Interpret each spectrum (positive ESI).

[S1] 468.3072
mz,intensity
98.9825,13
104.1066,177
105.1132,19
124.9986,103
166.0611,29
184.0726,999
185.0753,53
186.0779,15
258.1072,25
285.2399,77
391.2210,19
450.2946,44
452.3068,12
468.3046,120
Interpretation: LPC 14:0, C22H46NO7P, [M+H]+; lysophosphatidylcholine by its class-specific fragments. RT = 301 s.
Annotated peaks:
  104.1066: C5H14NO+
  124.9986: C2H6O4P+
  184.0726: C5H15NO4P+
  285.2399: C17H33O3+
  450.2946: C22H45NO6P+
  468.3046: C22H47NO7P+ (precursor)

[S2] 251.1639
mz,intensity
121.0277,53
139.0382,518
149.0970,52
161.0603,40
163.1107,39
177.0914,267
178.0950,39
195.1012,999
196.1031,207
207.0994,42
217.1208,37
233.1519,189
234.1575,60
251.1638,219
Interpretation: Composition C15H23O3+; not identified further. (p = 1.00). RT = 302 s.
Annotated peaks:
  121.0277: C7H5O2+
  139.0382: C7H7O3+
  177.0914: C11H13O2+
  195.1012: C11H15O3+
  207.0994: C12H15O3+
  233.1519: C15H21O2+
  251.1638: C15H23O3+ (precursor)

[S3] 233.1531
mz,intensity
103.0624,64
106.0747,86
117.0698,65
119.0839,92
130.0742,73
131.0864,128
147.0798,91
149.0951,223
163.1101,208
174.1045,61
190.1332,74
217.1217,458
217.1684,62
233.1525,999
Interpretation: Composition C15H21O2+; not identified further. (p = 0.99). RT = 303 s.
Annotated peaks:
  117.0698: C9H9+
  131.0864: C10H11+
  147.0798: C10H11O+
  149.0951: C10H13O+
  163.1101: C11H15O+
  174.1045: C12H14O+•
  190.1332: C13H18O+•
  217.1217: C14H17O2+
  233.1525: C15H21O2+ (precursor)
Possible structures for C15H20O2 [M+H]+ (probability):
  Isovelleral, CC1(C)CC2C=C(C=O)C3(C=O)CC3(C)C2C1 (35%)
  C=C(C)C1CC(=O)C2=CC(=O)CC(C)C2(C)C1 (5%)
  chiloscypha-2,7-dione, C=C(C)C(=O)C1CCC2=CC(=O)CC(C)C21C (4%)
  something else (56%)

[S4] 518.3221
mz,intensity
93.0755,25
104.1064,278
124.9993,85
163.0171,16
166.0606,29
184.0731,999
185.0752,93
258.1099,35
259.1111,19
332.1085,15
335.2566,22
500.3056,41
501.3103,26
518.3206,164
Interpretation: Lipid: LPC 18:3 (C26H48NO7P, [M+H]+). RT = 312 s.
Annotated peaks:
  104.1064: C5H14NO+
  124.9993: C2H6O4P+
  184.0731: C5H15NO4P+
  518.3206: C26H49NO7P+ (precursor)

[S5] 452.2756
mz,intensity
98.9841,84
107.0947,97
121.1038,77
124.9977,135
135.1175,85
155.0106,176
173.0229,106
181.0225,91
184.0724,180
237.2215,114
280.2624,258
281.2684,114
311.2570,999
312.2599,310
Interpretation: Composition C21H43NO7P+; not identified further. Class: Glycerophospholipids. (p = 0.99). RT = 316 s.
Annotated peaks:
  98.9841: H4O4P+
  135.1175: C10H15+
  155.0106: C3H8O5P+
  184.0724: C5H15NO4P+
  237.2215: C16H29O+
  280.2624: C18H34NO+
  311.2570: C19H35O3+

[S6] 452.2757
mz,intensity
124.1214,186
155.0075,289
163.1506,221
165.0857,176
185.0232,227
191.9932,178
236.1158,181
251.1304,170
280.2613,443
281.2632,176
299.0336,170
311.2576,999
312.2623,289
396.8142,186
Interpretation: LPE 16:1, C21H42NO7P, [M+H]+; lysophosphatidylethanolamine by its class-specific fragments. RT = 323 s.
Annotated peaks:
  280.2613: C18H34NO+
  311.2576: C19H35O3+

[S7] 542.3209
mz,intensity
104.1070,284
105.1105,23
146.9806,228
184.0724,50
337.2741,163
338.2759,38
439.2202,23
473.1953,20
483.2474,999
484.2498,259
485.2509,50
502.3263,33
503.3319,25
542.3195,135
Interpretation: Ion C26H50NNaO7P+, likely [M+Na]+ of C26H50NO7P; structure open. Class: Glycerophospholipids. (p = 0.99). RT = 338 s.
Annotated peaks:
  104.1070: C5H14NO+
  146.9806: C2H5NaO4P+
  337.2741: C21H37O3+
  483.2474: C23H41NaO7P+
  542.3195: C26H50NNaO7P+ (precursor)

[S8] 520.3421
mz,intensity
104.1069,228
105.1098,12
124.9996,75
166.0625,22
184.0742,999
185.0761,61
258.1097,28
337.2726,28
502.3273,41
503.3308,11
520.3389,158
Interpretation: LPC 18:2, C26H50NO7P, [M+H]+ (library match). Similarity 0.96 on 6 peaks. RT = 339 s.
Annotated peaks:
  104.1069: C5H14NO+
  124.9996: C2H6O4P+
  166.0625: C5H13NO3P+
  502.3273: C26H49NO6P+
  520.3389: C26H51NO7P+ (precursor)

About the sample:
Sample origin: Homo sapiens
MS platform: maXis
Material: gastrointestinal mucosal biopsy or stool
Method: organic extract, maXis
Dataset: Human dataset
